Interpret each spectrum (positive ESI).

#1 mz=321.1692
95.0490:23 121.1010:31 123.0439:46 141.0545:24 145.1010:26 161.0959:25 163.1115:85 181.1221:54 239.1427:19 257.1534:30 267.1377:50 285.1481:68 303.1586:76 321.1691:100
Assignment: Likely formula C18H24O5 ([M+H]+, ion C18H25O5+). It comes off at 4.5 min.
Chance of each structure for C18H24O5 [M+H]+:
- CC12CCC3C(CCC4(O)C(O)C(=O)C=CC34O)C1CCC2=O (0.04)
- Tricycloalternarene L, CC(CCC(=O)O)C1=CCC2(C)OC3=C(CC12)C(=O)CCC3O (0.03)
- Tricycloalternarene a, CC(CCC(=O)O)C1=CCC2(C)OC3=C(CC12)C(=O)C(O)CC3 (0.03)
- none of these (0.90)
Fragment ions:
- 95.0490 = C6H7O+
- 123.0439 = C7H7O2+ (loss of C11H18O3)
- 141.0545 = C7H9O3+ (loss of C11H16O2)
- 145.1010 = C11H13+ (loss of C7H12O5)
- 161.0959 = C11H13O+ (loss of C7H12O4)
- 163.1115 = C11H15O+ (loss of C7H10O4)
- 181.1221 = C11H17O2+ (loss of C7H8O3)
- 239.1427 = C17H19O+ (loss of CH6O4)
- 257.1534 = C17H21O2+ (loss of CH2O2 + H2O)
- 267.1377 = C18H19O2+ (loss of 3 H2O)
- 285.1481 = C18H21O3+ (loss of 2 H2O)
- 303.1586 = C18H23O4+ (loss of H2O)
- 321.1691 = C18H25O5+ (precursor)

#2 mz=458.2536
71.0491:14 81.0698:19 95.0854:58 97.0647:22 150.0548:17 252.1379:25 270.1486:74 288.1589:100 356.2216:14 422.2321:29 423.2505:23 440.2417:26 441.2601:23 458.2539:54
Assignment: Best ion formula, uncertain: C26H36NO6+. It comes off at 4.5 min.
Fragment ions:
- 71.0491 = C4H7O+
- 81.0698 = C6H9+
- 95.0854 = C7H11+
- 97.0647 = C6H9O+
- 150.0548 = C8H8NO2+
- 252.1379 = C17H18NO+
- 270.1486 = C17H20NO2+ (loss of C9H16O4)
- 288.1589 = C17H22NO3+ (loss of C9H14O3)
- 356.2216 = C22H30NO3+ (loss of C4H6O3)
- 422.2321 = C26H32NO4+ (loss of 2 H2O)
- 440.2417 = C26H34NO5+ (loss of H2O)
- 458.2539 = C26H36NO6+ (precursor)

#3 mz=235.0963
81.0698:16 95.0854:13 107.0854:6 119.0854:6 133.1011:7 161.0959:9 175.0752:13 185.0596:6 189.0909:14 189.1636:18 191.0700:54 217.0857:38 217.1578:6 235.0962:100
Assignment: Composition C13H15O4+; not identified further. It comes off at 4.5 min.
Fragment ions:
- 81.0698 = C6H9+ (loss of C7H6O4)
- 95.0854 = C7H11+ (loss of C6H4O4)
- 107.0854 = C8H11+ (loss of C5H4O4)
- 119.0854 = C9H11+ (loss of C4H4O4)
- 133.1011 = C10H13+ (loss of C3H2O4)
- 161.0959 = C11H13O+ (loss of C2H2O3)
- 175.0752 = C11H11O2+ (loss of C2H4O2)
- 185.0596 = C12H9O2+ (loss of CH6O2)
- 189.0909 = C12H13O2+ (loss of CH2O2)
- 191.0700 = C11H11O3+ (loss of C2H4O)
- 217.0857 = C13H13O3+ (loss of H2O)
- 235.0962 = C13H15O4+ (precursor)

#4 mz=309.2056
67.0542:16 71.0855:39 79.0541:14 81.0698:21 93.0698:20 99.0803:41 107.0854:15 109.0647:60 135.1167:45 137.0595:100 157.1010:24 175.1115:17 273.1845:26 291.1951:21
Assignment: Composition C18H29O4+; not identified further. It comes off at 4.6 min.
Fragment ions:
- 67.0542 = C5H7+
- 71.0855 = C5H11+
- 79.0541 = C6H7+
- 81.0698 = C6H9+
- 93.0698 = C7H9+
- 99.0803 = C6H11O+
- 107.0854 = C8H11+
- 109.0647 = C7H9O+
- 135.1167 = C10H15+ (loss of C8H14O4)
- 137.0595 = C8H9O2+ (loss of C10H20O2)
- 157.1010 = C12H13+ (loss of C6H16O4)
- 175.1115 = C12H15O+ (loss of C6H14O3)
- 273.1845 = C18H25O2+ (loss of 2 H2O)
- 291.1951 = C18H27O3+ (loss of H2O)

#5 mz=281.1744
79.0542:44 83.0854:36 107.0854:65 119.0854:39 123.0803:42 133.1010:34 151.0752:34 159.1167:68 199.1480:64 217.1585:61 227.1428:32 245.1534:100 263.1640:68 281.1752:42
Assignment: Composition C16H25O4+; not identified further. It comes off at 4.6 min.
Fragment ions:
- 79.0542 = C6H7+
- 83.0854 = C6H11+ (loss of C10H14O4)
- 107.0854 = C8H11+ (loss of C8H14O4)
- 119.0854 = C9H11+ (loss of C7H14O4)
- 123.0803 = C8H11O+ (loss of C8H14O3)
- 133.1010 = C10H13+ (loss of C6H12O4)
- 151.0752 = C9H11O2+ (loss of C7H14O2)
- 159.1167 = C12H15+ (loss of C4H10O4)
- 199.1480 = C15H19+ (loss of CH6O4)
- 217.1585 = C15H21O+ (loss of CH2O2 + H2O)
- 227.1428 = C16H19O+ (loss of 3 H2O)
- 245.1534 = C16H21O2+ (loss of 2 H2O)
- 263.1640 = C16H23O3+ (loss of H2O)
- 281.1752 = C16H25O4+ (precursor)

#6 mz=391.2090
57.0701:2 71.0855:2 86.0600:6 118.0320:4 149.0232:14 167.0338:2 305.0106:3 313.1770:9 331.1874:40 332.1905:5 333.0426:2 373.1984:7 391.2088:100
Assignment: Likely formula C20H32O6 ([M+Na]+, ion C20H32NaO6+). It comes off at 4.6 min.
Fragment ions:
- 57.0701 = C4H9+
- 71.0855 = C5H11+
- 149.0232 = C8H5O3+
- 167.0338 = C8H7O4+
- 313.1770 = C18H26NaO3+ (loss of C2H6O3)
- 331.1874 = C18H28NaO4+ (loss of C2H4O2)
- 373.1984 = C20H30NaO5+ (loss of H2O)
- 391.2088 = C20H32NaO6+ (precursor)

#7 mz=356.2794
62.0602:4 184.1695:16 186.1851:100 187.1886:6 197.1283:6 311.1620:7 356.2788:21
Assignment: Composition C20H38NO4+; not identified further. It comes off at 4.6 min.
Fragment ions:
- 62.0602 = C2H8NO+
- 184.1695 = C11H22NO+ (loss of C9H16O3)
- 186.1851 = C11H24NO+ (loss of C9H14O3)
- 356.2788 = C20H38NO4+ (precursor)

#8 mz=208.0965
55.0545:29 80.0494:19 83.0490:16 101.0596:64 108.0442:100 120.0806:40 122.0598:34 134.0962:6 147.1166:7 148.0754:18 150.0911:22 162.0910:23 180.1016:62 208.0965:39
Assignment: Composition C11H14NO3+; not identified further. It comes off at 4.7 min.
Chance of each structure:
- 5-[2-formyl-5-(hydroxymethyl)pyrrol-1-yl]pentanoic acid, O=Cc1ccc(CO)n1CCCCC(=O)O as [M+H-H2O]+ (in silico) (0.06)
- CC(C)C1C(=O)OCc2ccc(C=O)n21 as [M+H]+ (0.06)
- CC(CC(=O)O)Cn1c(C=O)ccc1CO as [M+H-H2O]+ (in silico) (0.03)
- none of these (0.85)
Fragment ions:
- 55.0545 = C4H7+ (loss of C7H7NO3)
- 80.0494 = C5H6N+ (loss of C6H8O3)
- 83.0490 = C5H7O+ (loss of C6H7NO2)
- 101.0596 = C5H9O2+ (loss of C6H5NO)
- 108.0442 = C6H6NO+ (loss of C5H8O2)
- 120.0806 = C8H10N+ (loss of C3H4O3)
- 122.0598 = C7H8NO+ (loss of C4H6O2)
- 134.0962 = C9H12N+ (loss of C2H2O3)
- 148.0754 = C9H10NO+ (loss of C2H4O2)
- 150.0911 = C9H12NO+ (loss of C2H2O2)
- 162.0910 = C10H12NO+ (loss of CH2O2)
- 180.1016 = C10H14NO2+ (loss of CO)
- 208.0965 = C11H14NO3+ (precursor)

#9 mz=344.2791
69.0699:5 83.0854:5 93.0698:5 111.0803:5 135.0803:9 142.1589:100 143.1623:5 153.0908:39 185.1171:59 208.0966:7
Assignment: Composition C19H38NO4+; not identified further. Another ion of the same compound would help confirm this. It comes off at 4.7 min.
Fragment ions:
- 69.0699 = C5H9+
- 83.0854 = C6H11+
- 93.0698 = C7H9+
- 111.0803 = C7H11O+
- 135.0803 = C9H11O+
- 153.0908 = C9H13O2+ (loss of C10H25NO2)
- 185.1171 = C10H17O3+ (loss of C9H21NO)

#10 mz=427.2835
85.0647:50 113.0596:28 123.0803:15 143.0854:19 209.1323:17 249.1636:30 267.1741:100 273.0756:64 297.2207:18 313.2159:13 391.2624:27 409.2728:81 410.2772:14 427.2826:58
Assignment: Composition C27H39O4+; not identified further. Class: Steroids and steroid derivatives. It comes off at 4.7 min.
Fragment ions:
- 85.0647 = C5H9O+
- 113.0596 = C6H9O2+
- 123.0803 = C8H11O+
- 143.0854 = C11H11+
- 209.1323 = C16H17+
- 249.1636 = C19H21+ (loss of C8H18O4)
- 267.1741 = C19H23O+ (loss of C8H16O3)
- 297.2207 = C21H29O+ (loss of C6H10O3)
- 313.2159 = C21H29O2+ (loss of C6H10O2)
- 391.2624 = C27H35O2+ (loss of 2 H2O)
- 409.2728 = C27H37O3+ (loss of H2O)
- 427.2826 = C27H39O4+ (precursor)

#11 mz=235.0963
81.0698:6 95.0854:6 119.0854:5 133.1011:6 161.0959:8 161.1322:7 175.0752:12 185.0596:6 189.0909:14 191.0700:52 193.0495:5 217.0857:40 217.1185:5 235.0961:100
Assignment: Composition C13H15O4+; not identified further. It comes off at 4.7 min.
Fragment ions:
- 81.0698 = C6H9+ (loss of C7H6O4)
- 95.0854 = C7H11+ (loss of C6H4O4)
- 119.0854 = C9H11+ (loss of C4H4O4)
- 133.1011 = C10H13+ (loss of C3H2O4)
- 161.0959 = C11H13O+ (loss of C2H2O3)
- 175.0752 = C11H11O2+ (loss of C2H4O2)
- 185.0596 = C12H9O2+ (loss of CH6O2)
- 189.0909 = C12H13O2+ (loss of CH2O2)
- 191.0700 = C11H11O3+ (loss of C2H4O)
- 193.0495 = C10H9O4+ (loss of C3H6)
- 217.0857 = C13H13O3+ (loss of H2O)
- 235.0961 = C13H15O4+ (precursor)

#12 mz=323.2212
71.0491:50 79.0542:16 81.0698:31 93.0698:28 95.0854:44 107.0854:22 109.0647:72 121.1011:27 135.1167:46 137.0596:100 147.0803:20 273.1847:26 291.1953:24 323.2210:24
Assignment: Composition C19H31O4+; not identified further. It comes off at 4.7 min.
Fragment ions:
- 71.0491 = C4H7O+
- 79.0542 = C6H7+
- 81.0698 = C6H9+
- 93.0698 = C7H9+
- 95.0854 = C7H11+
- 107.0854 = C8H11+
- 109.0647 = C7H9O+
- 135.1167 = C10H15+ (loss of C9H16O4)
- 137.0596 = C8H9O2+ (loss of C11H22O2)
- 147.0803 = C10H11O+ (loss of C9H20O3)
- 273.1847 = C18H25O2+ (loss of CH6O2)
- 291.1953 = C18H27O3+ (loss of CH4O)
- 323.2210 = C19H31O4+ (precursor)

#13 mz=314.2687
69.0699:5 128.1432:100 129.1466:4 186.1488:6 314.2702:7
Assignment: Composition C18H36NO3+; not identified further. It comes off at 4.7 min.
Fragment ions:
- 69.0699 = C5H9+
- 128.1432 = C8H18N+ (loss of C10H18O3)
- 186.1488 = C10H20NO2+ (loss of C8H16O)
- 314.2702 = C18H36NO3+ (precursor)

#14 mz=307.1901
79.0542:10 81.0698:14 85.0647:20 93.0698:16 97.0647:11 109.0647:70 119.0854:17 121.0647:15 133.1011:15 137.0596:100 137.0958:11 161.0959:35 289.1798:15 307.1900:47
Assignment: Composition C18H27O4+; not identified further. It comes off at 4.8 min.
Fragment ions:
- 79.0542 = C6H7+
- 81.0698 = C6H9+
- 85.0647 = C5H9O+
- 93.0698 = C7H9+
- 97.0647 = C6H9O+
- 109.0647 = C7H9O+ (loss of C11H18O3)
- 119.0854 = C9H11+ (loss of C9H16O4)
- 121.0647 = C8H9O+ (loss of C10H18O3)
- 133.1011 = C10H13+ (loss of C8H14O4)
- 137.0596 = C8H9O2+ (loss of C10H18O2)
- 137.0958 = C9H13O+ (loss of C9H14O3)
- 161.0959 = C11H13O+ (loss of C7H14O3)
- 289.1798 = C18H25O3+ (loss of H2O)
- 307.1900 = C18H27O4+ (precursor)

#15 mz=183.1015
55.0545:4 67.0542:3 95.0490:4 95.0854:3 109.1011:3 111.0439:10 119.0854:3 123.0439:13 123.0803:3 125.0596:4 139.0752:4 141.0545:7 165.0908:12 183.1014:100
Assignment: Likely formula C10H14O3 ([M+H]+, ion C10H15O3+). It comes off at 4.8 min.
Fragment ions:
- 55.0545 = C4H7+ (loss of C6H8O3)
- 67.0542 = C5H7+ (loss of C5H8O3)
- 95.0490 = C6H7O+ (loss of C4H8O2)
- 95.0854 = C7H11+ (loss of C3H4O3)
- 109.1011 = C8H13+ (loss of C2H2O3)
- 111.0439 = C6H7O2+ (loss of C4H8O)
- 119.0854 = C9H11+ (loss of CH2O2 + H2O)
- 123.0439 = C7H7O2+ (loss of C3H8O)
- 123.0803 = C8H11O+ (loss of C2H4O2)
- 125.0596 = C7H9O2+ (loss of C3H6O)
- 139.0752 = C8H11O2+ (loss of C2H4O)
- 141.0545 = C7H9O3+ (loss of C3H6)
- 165.0908 = C10H13O2+ (loss of H2O)
- 183.1014 = C10H15O3+ (precursor)

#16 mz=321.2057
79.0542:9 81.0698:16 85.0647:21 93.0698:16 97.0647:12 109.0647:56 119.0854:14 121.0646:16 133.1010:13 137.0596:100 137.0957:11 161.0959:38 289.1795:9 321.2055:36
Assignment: Composition C19H29O4+; not identified further. It comes off at 4.8 min.
Fragment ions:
- 79.0542 = C6H7+
- 81.0698 = C6H9+
- 85.0647 = C5H9O+
- 93.0698 = C7H9+
- 97.0647 = C6H9O+
- 109.0647 = C7H9O+
- 119.0854 = C9H11+
- 121.0646 = C8H9O+
- 133.1010 = C10H13+ (loss of C9H16O4)
- 137.0596 = C8H9O2+ (loss of C11H20O2)
- 137.0957 = C9H13O+ (loss of C10H16O3)
- 161.0959 = C11H13O+ (loss of C8H16O3)
- 289.1795 = C18H25O3+ (loss of CH4O)
- 321.2055 = C19H29O4+ (precursor)

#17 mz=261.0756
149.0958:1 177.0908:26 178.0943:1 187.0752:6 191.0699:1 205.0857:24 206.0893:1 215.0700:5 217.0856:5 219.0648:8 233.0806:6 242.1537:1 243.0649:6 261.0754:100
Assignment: Composition C14H13O5+; not identified further. It comes off at 4.9 min.
Fragment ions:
- 177.0908 = C11H13O2+ (loss of C3O3)
- 187.0752 = C12H11O2+ (loss of C2H2O3)
- 191.0699 = C11H11O3+ (loss of C3H2O2)
- 205.0857 = C12H13O3+ (loss of C2O2)
- 215.0700 = C13H11O3+ (loss of CH2O2)
- 217.0856 = C13H13O3+ (loss of CO2)
- 219.0648 = C12H11O4+ (loss of C2H2O)
- 233.0806 = C13H13O4+ (loss of CO)
- 243.0649 = C14H11O4+ (loss of H2O)
- 261.0754 = C14H13O5+ (precursor)

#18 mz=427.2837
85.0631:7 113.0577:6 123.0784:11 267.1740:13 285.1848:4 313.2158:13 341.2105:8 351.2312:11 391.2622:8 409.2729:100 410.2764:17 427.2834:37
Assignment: Composition C27H39O4+; not identified further. It comes off at 4.9 min.
Fragment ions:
- 267.1740 = C19H23O+ (loss of C8H16O3)
- 285.1848 = C19H25O2+ (loss of C8H14O2)
- 313.2158 = C21H29O2+ (loss of C6H10O2)
- 341.2105 = C22H29O3+ (loss of C5H10O)
- 351.2312 = C24H31O2+ (loss of C3H8O2)
- 391.2622 = C27H35O2+ (loss of 2 H2O)
- 409.2729 = C27H37O3+ (loss of H2O)
- 427.2834 = C27H39O4+ (precursor)

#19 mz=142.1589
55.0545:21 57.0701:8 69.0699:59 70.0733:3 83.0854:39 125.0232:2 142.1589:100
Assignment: Composition C9H20N+; not identified further. It comes off at 4.9 min.
Fragment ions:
- 55.0545 = C4H7+ (loss of C5H13N)
- 57.0701 = C4H9+ (loss of C5H11N)
- 69.0699 = C5H9+ (loss of C4H11N)
- 83.0854 = C6H11+ (loss of C3H9N)
- 142.1589 = C9H20N+ (precursor)

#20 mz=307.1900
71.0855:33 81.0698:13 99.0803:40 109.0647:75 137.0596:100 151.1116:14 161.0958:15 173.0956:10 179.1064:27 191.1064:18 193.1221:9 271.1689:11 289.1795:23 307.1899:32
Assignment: Composition C18H27O4+; not identified further. It comes off at 4.9 min.
Fragment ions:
- 71.0855 = C5H11+
- 81.0698 = C6H9+
- 99.0803 = C6H11O+
- 109.0647 = C7H9O+ (loss of C11H18O3)
- 137.0596 = C8H9O2+ (loss of C10H18O2)
- 151.1116 = C10H15O+ (loss of C8H12O3)
- 161.0958 = C11H13O+ (loss of C7H14O3)
- 173.0956 = C12H13O+ (loss of C6H14O3)
- 179.1064 = C11H15O2+ (loss of C7H12O2)
- 191.1064 = C12H15O2+ (loss of C6H12O2)
- 193.1221 = C12H17O2+ (loss of C6H10O2)
- 271.1689 = C18H23O2+ (loss of 2 H2O)
- 289.1795 = C18H25O3+ (loss of H2O)
- 307.1899 = C18H27O4+ (precursor)

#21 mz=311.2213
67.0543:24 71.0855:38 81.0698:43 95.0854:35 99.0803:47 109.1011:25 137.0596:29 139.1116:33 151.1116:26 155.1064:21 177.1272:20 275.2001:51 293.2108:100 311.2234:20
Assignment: Composition C18H31O4+; not identified further. It comes off at 4.9 min.
Fragment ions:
- 67.0543 = C5H7+
- 71.0855 = C5H11+
- 81.0698 = C6H9+
- 95.0854 = C7H11+
- 99.0803 = C6H11O+
- 109.1011 = C8H13+
- 137.0596 = C8H9O2+ (loss of C10H22O2)
- 139.1116 = C9H15O+ (loss of C9H16O3)
- 151.1116 = C10H15O+ (loss of C8H16O3)
- 155.1064 = C9H15O2+ (loss of C9H16O2)
- 177.1272 = C12H17O+ (loss of C6H14O3)
- 275.2001 = C18H27O2+ (loss of 2 H2O)
- 293.2108 = C18H29O3+ (loss of H2O)
- 311.2234 = C18H31O4+ (precursor)

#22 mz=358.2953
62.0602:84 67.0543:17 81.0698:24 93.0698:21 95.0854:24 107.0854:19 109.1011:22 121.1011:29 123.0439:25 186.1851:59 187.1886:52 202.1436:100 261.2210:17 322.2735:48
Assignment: Best ion formula, uncertain: C20H40NO4+. It comes off at 4.9 min.
Fragment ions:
- 62.0602 = C2H8NO+
- 67.0543 = C5H7+
- 81.0698 = C6H9+
- 93.0698 = C7H9+
- 95.0854 = C7H11+
- 107.0854 = C8H11+
- 109.1011 = C8H13+
- 123.0439 = C7H7O2+
- 186.1851 = C11H24NO+ (loss of C9H16O3)
- 202.1436 = C10H20NO3+ (loss of C10H20O)
- 261.2210 = C18H29O+ (loss of C2H11NO3)
- 322.2735 = C20H36NO2+ (loss of 2 H2O)

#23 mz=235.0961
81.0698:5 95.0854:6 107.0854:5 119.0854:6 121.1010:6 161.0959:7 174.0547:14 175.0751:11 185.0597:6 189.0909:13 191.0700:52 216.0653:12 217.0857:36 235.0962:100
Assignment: Composition C13H15O4+; not identified further. It comes off at 5.0 min.
Fragment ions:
- 81.0698 = C6H9+ (loss of C7H6O4)
- 95.0854 = C7H11+ (loss of C6H4O4)
- 107.0854 = C8H11+ (loss of C5H4O4)
- 119.0854 = C9H11+ (loss of C4H4O4)
- 161.0959 = C11H13O+ (loss of C2H2O3)
- 175.0751 = C11H11O2+ (loss of C2H4O2)
- 185.0597 = C12H9O2+ (loss of CH6O2)
- 189.0909 = C12H13O2+ (loss of CH2O2)
- 191.0700 = C11H11O3+ (loss of C2H4O)
- 217.0857 = C13H13O3+ (loss of H2O)
- 235.0962 = C13H15O4+ (precursor)

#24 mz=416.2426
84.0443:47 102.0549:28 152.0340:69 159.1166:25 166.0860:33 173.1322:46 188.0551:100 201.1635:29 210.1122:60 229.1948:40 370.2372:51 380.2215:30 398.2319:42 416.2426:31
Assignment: Composition C24H34NO5+; not identified further. It comes off at 5.0 min.
Fragment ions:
- 84.0443 = C4H6NO+
- 102.0549 = C4H8NO2+
- 152.0340 = C7H6NO3+
- 159.1166 = C12H15+
- 166.0860 = C9H12NO2+
- 173.1322 = C13H17+
- 188.0551 = C7H10NO5+
- 201.1635 = C15H21+
- 210.1122 = C11H16NO3+
- 229.1948 = C17H25+ (loss of C7H9NO5)
- 370.2372 = C23H32NO3+ (loss of CH2O2)
- 380.2215 = C24H30NO3+ (loss of 2 H2O)
- 398.2319 = C24H32NO4+ (loss of H2O)
- 416.2426 = C24H34NO5+ (precursor)

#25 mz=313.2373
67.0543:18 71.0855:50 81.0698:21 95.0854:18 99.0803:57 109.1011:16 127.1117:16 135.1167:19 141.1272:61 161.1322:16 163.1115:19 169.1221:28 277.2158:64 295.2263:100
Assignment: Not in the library, but it fragments like FA 18:2;O offset by +15.9949 = +O. That gives C18H32O4 ([M+H]+). Reads as an extra oxygen (hydroxylated or oxidized form). The link is tentative. It comes off at 5.0 min.
Fragment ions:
- 67.0543 = C5H7+
- 71.0855 = C5H11+
- 81.0698 = C6H9+
- 95.0854 = C7H11+
- 99.0803 = C6H11O+
- 109.1011 = C8H13+
- 127.1117 = C8H15O+ (loss of C10H18O3)
- 135.1167 = C10H15+ (loss of C8H18O4)
- 161.1322 = C12H17+ (loss of C6H16O4)
- 163.1115 = C11H15O+ (loss of C7H18O3)
- 169.1221 = C10H17O2+ (loss of C8H16O2)
- 277.2158 = C18H29O2+ (loss of 2 H2O)
- 295.2263 = C18H31O3+ (loss of H2O)

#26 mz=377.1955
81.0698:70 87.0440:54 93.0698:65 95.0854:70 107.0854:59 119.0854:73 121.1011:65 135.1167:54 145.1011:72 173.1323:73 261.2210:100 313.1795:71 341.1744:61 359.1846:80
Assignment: Composition C21H29O6+; not identified further. It comes off at 5.0 min.
Fragment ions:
- 81.0698 = C6H9+
- 87.0440 = C4H7O2+
- 93.0698 = C7H9+
- 95.0854 = C7H11+
- 107.0854 = C8H11+
- 119.0854 = C9H11+
- 135.1167 = C10H15+
- 145.1011 = C11H13+
- 173.1323 = C13H17+
- 261.2210 = C18H29O+ (loss of C3O5)
- 313.1795 = C20H25O3+ (loss of CH2O2 + H2O)
- 341.1744 = C21H25O4+ (loss of 2 H2O)
- 359.1846 = C21H27O5+ (loss of H2O)

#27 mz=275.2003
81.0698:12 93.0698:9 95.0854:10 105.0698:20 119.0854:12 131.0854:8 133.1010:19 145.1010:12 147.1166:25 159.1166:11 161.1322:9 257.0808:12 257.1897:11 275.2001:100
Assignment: Composition C18H27O2+; not identified further. Class: Fatty Acyls. It comes off at 5.0 min.
Fragment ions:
- 81.0698 = C6H9+ (loss of C12H18O2)
- 93.0698 = C7H9+ (loss of C11H18O2)
- 95.0854 = C7H11+ (loss of C11H16O2)
- 105.0698 = C8H9+ (loss of C10H18O2)
- 119.0854 = C9H11+ (loss of C9H16O2)
- 131.0854 = C10H11+ (loss of C8H16O2)
- 133.1010 = C10H13+ (loss of C8H14O2)
- 145.1010 = C11H13+ (loss of C7H14O2)
- 147.1166 = C11H15+ (loss of C7H12O2)
- 159.1166 = C12H15+ (loss of C6H12O2)
- 161.1322 = C12H17+ (loss of C6H10O2)
- 257.1897 = C18H25O+ (loss of H2O)
- 275.2001 = C18H27O2+ (precursor)

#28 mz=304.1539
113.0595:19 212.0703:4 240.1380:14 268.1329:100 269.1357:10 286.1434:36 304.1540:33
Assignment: Composition C17H22NO4+; not identified further. It comes off at 5.0 min.
Fragment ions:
- 113.0595 = C6H9O2+ (loss of C11H13NO2)
- 240.1380 = C16H18NO+ (loss of CH2O2 + H2O)
- 268.1329 = C17H18NO2+ (loss of 2 H2O)
- 286.1434 = C17H20NO3+ (loss of H2O)
- 304.1540 = C17H22NO4+ (precursor)

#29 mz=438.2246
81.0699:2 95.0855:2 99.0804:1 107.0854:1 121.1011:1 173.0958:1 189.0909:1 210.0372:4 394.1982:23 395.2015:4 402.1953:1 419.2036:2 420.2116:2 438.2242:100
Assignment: Likely formula C24H33NO5 ([M+Na]+, ion C24H33NNaO5+). It comes off at 5.1 min.
Fragment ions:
- 81.0699 = C6H9+
- 95.0855 = C7H11+
- 99.0804 = C6H11O+
- 107.0854 = C8H11+
- 173.0958 = C12H13O+
- 189.0909 = C12H13O2+
- 210.0372 = C7H9NNaO5+
- 394.1982 = C22H29NNaO4+ (loss of C2H4O)
- 438.2242 = C24H33NNaO5+ (precursor)

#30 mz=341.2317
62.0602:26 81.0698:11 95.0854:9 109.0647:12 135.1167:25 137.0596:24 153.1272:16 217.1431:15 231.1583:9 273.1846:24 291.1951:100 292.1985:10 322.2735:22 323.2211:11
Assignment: Composition C19H33O5+; not identified further. It comes off at 5.1 min.
Fragment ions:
- 81.0698 = C6H9+
- 95.0854 = C7H11+
- 109.0647 = C7H9O+
- 135.1167 = C10H15+
- 137.0596 = C8H9O2+
- 153.1272 = C10H17O+ (loss of C9H16O4)
- 217.1431 = C11H21O4+ (loss of C8H12O)
- 231.1583 = C12H23O4+ (loss of C7H10O)
- 273.1846 = C18H25O2+ (loss of CH8O3)
- 291.1951 = C18H27O3+ (loss of CH6O2)
- 323.2211 = C19H31O4+ (loss of H2O)

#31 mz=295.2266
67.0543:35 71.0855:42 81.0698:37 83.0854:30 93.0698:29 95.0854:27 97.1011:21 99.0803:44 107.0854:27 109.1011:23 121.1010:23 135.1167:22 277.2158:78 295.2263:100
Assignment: Composition C18H31O3+; not identified further. Class: Fatty Acyls. It comes off at 5.1 min.
Fragment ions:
- 67.0543 = C5H7+
- 71.0855 = C5H11+
- 81.0698 = C6H9+
- 83.0854 = C6H11+
- 93.0698 = C7H9+
- 95.0854 = C7H11+
- 97.1011 = C7H13+ (loss of C11H18O3)
- 99.0803 = C6H11O+ (loss of C12H20O2)
- 107.0854 = C8H11+ (loss of C10H20O3)
- 109.1011 = C8H13+ (loss of C10H18O3)
- 135.1167 = C10H15+ (loss of C8H16O3)
- 277.2158 = C18H29O2+ (loss of H2O)
- 295.2263 = C18H31O3+ (precursor)

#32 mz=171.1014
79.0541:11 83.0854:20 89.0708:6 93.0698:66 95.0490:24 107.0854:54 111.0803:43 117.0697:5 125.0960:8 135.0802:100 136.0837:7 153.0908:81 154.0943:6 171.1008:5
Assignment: Level 3: related to the [M+H]+ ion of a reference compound, CC=CC(CC(=O)O)CC(=O)O, with +CH2 -O (-1.9793 Da). Likely C9H14O3, observed as [M+H]+. The scaffold is a hypothesis. It comes off at 5.1 min.
Fragment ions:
- 79.0541 = C6H7+ (loss of C3H8O3)
- 83.0854 = C6H11+ (loss of C3H4O3)
- 93.0698 = C7H9+ (loss of C2H6O3)
- 95.0490 = C6H7O+ (loss of C3H8O2)
- 107.0854 = C8H11+ (loss of CH2O2 + H2O)
- 111.0803 = C7H11O+ (loss of C2H4O2)
- 125.0960 = C8H13O+ (loss of CH2O2)
- 135.0802 = C9H11O+ (loss of 2 H2O)
- 153.0908 = C9H13O2+ (loss of H2O)
- 171.1008 = C9H15O3+ (precursor)

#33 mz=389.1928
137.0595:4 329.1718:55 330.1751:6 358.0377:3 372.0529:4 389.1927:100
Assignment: Likely formula C20H30O6 ([M+Na]+, ion C20H30NaO6+). It comes off at 5.1 min.
Fragment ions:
- 137.0595 = C8H9O2+
- 329.1718 = C18H26NaO4+ (loss of C2H4O2)
- 389.1927 = C20H30NaO6+ (precursor)

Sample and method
Source: Alternaria
Acquired on: Q Exactive
Preparation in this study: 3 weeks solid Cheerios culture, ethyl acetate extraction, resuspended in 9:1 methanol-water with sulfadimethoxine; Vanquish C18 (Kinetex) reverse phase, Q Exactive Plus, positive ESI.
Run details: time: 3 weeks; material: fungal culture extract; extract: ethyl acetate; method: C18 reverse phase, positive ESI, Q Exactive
Project: Chemical and Genetic Fungal Diversity
Tags: LCMS, ALTERNARIA
